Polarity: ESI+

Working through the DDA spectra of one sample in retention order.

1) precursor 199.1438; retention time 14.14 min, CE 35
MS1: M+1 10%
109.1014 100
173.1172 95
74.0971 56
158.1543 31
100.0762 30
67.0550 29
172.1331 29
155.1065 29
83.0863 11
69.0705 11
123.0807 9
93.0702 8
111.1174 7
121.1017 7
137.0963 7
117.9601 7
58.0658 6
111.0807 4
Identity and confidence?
Composition C10H19N2O2+; not identified further.
Peaks: 172.1331 C9H18NO2+ (loss of HCN) | 155.1065 C9H15O2+ (loss of CH4N2) | 137.0963 C9H13O+ (loss of CH6N2O) | 123.0807 C8H11O+ (loss of C2H8N2O) | 121.1017 C9H13+ (loss of CH6N2O2) | 111.1174 C8H15+ (loss of C2H4N2O2) | 111.0807 C7H11O+ (loss of C3H8N2O) | 109.1014 C8H13+ (loss of C2H6N2O2) | 100.0762 C5H10NO+ (loss of C5H9NO) | 93.0702 C7H9+ | 83.0863 C6H11+ | 74.0971 C4H12N+ | 69.0705 C5H9+ | 67.0550 C5H7+ | 58.0658 C3H8N+

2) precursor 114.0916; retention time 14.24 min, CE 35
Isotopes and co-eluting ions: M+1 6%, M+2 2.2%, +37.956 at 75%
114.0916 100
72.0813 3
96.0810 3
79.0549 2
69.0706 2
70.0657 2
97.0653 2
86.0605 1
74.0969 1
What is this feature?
Composition C6H12NO+; not identified further.
Peaks: 114.0916 precursor | 97.0653 C6H9O+ (loss of NH3) | 96.0810 C6H10N+ (loss of H2O) | 86.0605 C4H8NO+ (loss of C2H4) | 79.0549 C6H7+ (loss of H2O + NH3) | 72.0813 C4H10N+ (loss of C2H2O) | 70.0657 C4H8N+ (loss of C2H4O) | 69.0706 C5H9+ (loss of CH3NO)

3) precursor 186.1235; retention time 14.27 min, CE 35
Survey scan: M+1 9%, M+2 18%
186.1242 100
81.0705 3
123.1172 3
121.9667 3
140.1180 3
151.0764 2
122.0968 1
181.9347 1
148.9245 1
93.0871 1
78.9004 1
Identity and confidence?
Unknown.

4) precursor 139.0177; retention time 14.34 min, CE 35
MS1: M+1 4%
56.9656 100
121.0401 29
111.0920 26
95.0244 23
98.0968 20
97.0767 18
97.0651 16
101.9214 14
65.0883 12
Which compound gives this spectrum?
Unassigned.

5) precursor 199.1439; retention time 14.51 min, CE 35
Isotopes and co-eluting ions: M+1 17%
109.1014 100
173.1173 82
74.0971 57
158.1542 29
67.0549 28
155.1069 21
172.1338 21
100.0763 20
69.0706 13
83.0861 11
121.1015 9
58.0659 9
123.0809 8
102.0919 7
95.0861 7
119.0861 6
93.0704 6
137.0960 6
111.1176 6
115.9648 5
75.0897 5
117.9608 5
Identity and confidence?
Composition C10H19N2O2+; not identified further.
Peaks: 172.1338 C9H18NO2+ (loss of HCN) | 155.1069 C9H15O2+ (loss of CH4N2) | 137.0960 C9H13O+ (loss of CH6N2O) | 123.0809 C8H11O+ (loss of C2H8N2O) | 121.1015 C9H13+ (loss of CH6N2O2) | 119.0861 C9H11+ (loss of CH8N2O2) | 111.1176 C8H15+ (loss of C2H4N2O2) | 109.1014 C8H13+ (loss of C2H6N2O2) | 102.0919 C5H12NO+ (loss of C5H7NO) | 100.0763 C5H10NO+ (loss of C5H9NO) | 95.0861 C7H11+ | 93.0704 C7H9+ | 83.0861 C6H11+ | 74.0971 C4H12N+ | 69.0706 C5H9+ | 67.0549 C5H7+ | 58.0659 C3H8N+

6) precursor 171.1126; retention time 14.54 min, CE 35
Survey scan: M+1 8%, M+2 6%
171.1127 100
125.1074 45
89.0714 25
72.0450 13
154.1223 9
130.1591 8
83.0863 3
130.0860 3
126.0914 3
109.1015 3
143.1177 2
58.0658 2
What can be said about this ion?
Composition C8H15N2O2+; not identified further.
Chance of each structure for C8H14N2O2 [M+H]+: 10% 2-methyl-5-propan-2-yl-2,5-dihydropyrazine-3,6-diol, CC1N=C(O)C(C(C)C)N=C1O | 5% 1,5-diazecane-2,6-dione, O=C1CCCCNC(=O)CCN1 | 85% none of these
Peaks: 171.1127 precursor | 143.1177 C7H15N2O+ (loss of CO) | 130.0860 C6H12NO2+ (loss of C2H3N) | 126.0914 C7H12NO+ (loss of CH3NO) | 125.1074 C7H13N2+ (loss of CH2O2) | 89.0714 C3H9N2O+ (loss of C5H6O) | 83.0863 C6H11+ (loss of C2H4N2O2) | 72.0450 C3H6NO+ (loss of C5H9NO) | 58.0658 C3H8N+

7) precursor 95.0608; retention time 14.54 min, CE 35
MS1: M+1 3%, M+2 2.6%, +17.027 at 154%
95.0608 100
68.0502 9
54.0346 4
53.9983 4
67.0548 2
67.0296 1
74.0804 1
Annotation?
Composition C5H7N2+; not identified further.
Peaks: 95.0608 precursor | 68.0502 C4H6N+ (loss of HCN) | 67.0296 C3H3N2+ (loss of C2H4) | 54.0346 C3H4N+ (loss of C2H3N)

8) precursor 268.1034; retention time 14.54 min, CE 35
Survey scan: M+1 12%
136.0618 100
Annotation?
Composition C10H14N5O4+; not identified further.
Chance of each structure for C10H13N5O4 [M+H]+: 15% Adenosine, Nc1ncnc2c1ncn2C1OC(CO)C(O)C1O | 3% 2-(hydroxymethyl)-5-(2-imino-1H-purin-9-yl)oxolane-3,4-diol, N=c1nc2c(c[nH]1)ncn2C1OC(CO)C(O)C1O | 82% none of these
Peaks: 136.0618 C5H6N5+

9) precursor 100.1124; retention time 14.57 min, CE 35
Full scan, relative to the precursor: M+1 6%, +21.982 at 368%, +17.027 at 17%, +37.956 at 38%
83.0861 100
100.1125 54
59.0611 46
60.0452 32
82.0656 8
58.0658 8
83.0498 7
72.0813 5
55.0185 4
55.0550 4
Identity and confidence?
Composition C6H14N+; not identified further. Likely class: Organonitrogen compounds.
Peaks: 100.1125 precursor | 83.0861 C6H11+ (loss of NH3) | 72.0813 C4H10N+ (loss of C2H4) | 58.0658 C3H8N+ (loss of C3H6) | 55.0550 C4H7+ (loss of C2H7N)

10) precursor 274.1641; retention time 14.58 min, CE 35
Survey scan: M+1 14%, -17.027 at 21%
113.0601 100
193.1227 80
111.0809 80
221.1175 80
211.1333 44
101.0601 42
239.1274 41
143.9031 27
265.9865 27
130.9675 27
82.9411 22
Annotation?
Likely formula C13H20O5 ([M+NH4]+, ion C13H24NO5+).
Peaks: 239.1274 C13H19O4+ (loss of H2O + NH3) | 221.1175 C13H17O3+ (loss of 2 H2O + NH3) | 211.1333 C12H19O3+ (loss of CH5NO2) | 193.1227 C12H17O2+ (loss of CH7NO3) | 113.0601 C6H9O2+ | 111.0809 C7H11O+ | 101.0601 C5H9O2+

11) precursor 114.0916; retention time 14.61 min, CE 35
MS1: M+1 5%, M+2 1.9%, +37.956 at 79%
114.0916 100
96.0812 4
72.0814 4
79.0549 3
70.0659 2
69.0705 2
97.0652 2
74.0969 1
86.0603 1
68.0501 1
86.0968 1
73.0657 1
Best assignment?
Composition C6H12NO+; not identified further.
Peaks: 114.0916 precursor | 97.0652 C6H9O+ (loss of NH3) | 96.0812 C6H10N+ (loss of H2O) | 86.0968 C5H12N+ (loss of CO) | 86.0603 C4H8NO+ (loss of C2H4) | 79.0549 C6H7+ (loss of H2O + NH3) | 73.0657 C4H9O+ (loss of C2H3N) | 72.0814 C4H10N+ (loss of C2H2O) | 70.0659 C4H8N+ (loss of C2H4O) | 69.0705 C5H9+ (loss of CH3NO) | 68.0501 C4H6N+ (loss of C2H6O)

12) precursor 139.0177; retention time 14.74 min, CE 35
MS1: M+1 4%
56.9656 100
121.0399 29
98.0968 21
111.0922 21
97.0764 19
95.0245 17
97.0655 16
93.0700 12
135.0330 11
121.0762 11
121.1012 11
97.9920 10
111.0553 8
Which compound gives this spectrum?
No annotation.

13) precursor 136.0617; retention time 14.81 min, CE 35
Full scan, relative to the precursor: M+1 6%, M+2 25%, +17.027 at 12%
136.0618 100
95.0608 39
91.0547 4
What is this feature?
Unassigned.

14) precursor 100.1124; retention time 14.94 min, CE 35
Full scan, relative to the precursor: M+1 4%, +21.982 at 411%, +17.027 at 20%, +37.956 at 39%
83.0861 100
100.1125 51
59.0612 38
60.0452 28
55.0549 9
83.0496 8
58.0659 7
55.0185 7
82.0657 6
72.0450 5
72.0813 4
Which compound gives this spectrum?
Composition C6H14N+; not identified further.
Peaks: 100.1125 precursor | 83.0861 C6H11+ (loss of NH3) | 72.0813 C4H10N+ (loss of C2H4) | 58.0659 C3H8N+ (loss of C3H6) | 55.0549 C4H7+ (loss of C2H7N)

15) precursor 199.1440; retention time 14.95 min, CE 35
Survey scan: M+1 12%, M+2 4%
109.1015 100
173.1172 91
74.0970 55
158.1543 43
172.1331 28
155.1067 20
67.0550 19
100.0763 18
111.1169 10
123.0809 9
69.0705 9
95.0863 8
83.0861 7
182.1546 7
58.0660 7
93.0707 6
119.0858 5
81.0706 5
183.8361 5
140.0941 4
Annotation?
Composition C10H19N2O2+; not identified further.
Peaks: 172.1331 C9H18NO2+ (loss of HCN) | 155.1067 C9H15O2+ (loss of CH4N2) | 123.0809 C8H11O+ (loss of C2H8N2O) | 119.0858 C9H11+ (loss of CH8N2O2) | 111.1169 C8H15+ (loss of C2H4N2O2) | 109.1015 C8H13+ (loss of C2H6N2O2) | 100.0763 C5H10NO+ (loss of C5H9NO) | 95.0863 C7H11+ | 93.0707 C7H9+ | 83.0861 C6H11+ | 81.0706 C6H9+ | 74.0970 C4H12N+ | 69.0705 C5H9+ | 67.0550 C5H7+ | 58.0660 C3H8N+

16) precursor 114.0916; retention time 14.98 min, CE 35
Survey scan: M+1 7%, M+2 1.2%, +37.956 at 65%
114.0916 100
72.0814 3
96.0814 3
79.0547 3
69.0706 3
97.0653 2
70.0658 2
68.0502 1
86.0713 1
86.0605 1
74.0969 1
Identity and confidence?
Composition C6H12NO+; not identified further.
Peaks: 114.0916 precursor | 97.0653 C6H9O+ (loss of NH3) | 96.0814 C6H10N+ (loss of H2O) | 86.0605 C4H8NO+ (loss of C2H4) | 79.0547 C6H7+ (loss of H2O + NH3) | 72.0814 C4H10N+ (loss of C2H2O) | 70.0658 C4H8N+ (loss of C2H4O) | 69.0706 C5H9+ (loss of CH3NO) | 68.0502 C4H6N+ (loss of C2H6O)

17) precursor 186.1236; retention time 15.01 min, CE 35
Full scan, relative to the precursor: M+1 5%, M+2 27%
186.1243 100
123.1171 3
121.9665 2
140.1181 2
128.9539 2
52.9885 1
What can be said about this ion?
Not annotated.

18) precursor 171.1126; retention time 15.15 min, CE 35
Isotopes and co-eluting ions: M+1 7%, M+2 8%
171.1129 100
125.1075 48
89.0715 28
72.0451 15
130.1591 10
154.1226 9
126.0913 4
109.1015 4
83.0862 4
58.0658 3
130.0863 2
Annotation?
Composition C8H15N2O2+; not identified further.
Chance of each structure for C8H14N2O2 [M+H]+: 10% 2-methyl-5-propan-2-yl-2,5-dihydropyrazine-3,6-diol, CC1N=C(O)C(C(C)C)N=C1O | 5% 1,5-diazecane-2,6-dione, O=C1CCCCNC(=O)CCN1 | 85% none of these
Peaks: 171.1129 precursor | 130.0863 C6H12NO2+ (loss of C2H3N) | 126.0913 C7H12NO+ (loss of CH3NO) | 125.1075 C7H13N2+ (loss of CH2O2) | 89.0715 C3H9N2O+ (loss of C5H6O) | 83.0862 C6H11+ (loss of C2H4N2O2) | 72.0451 C3H6NO+ (loss of C5H9NO) | 58.0658 C3H8N+
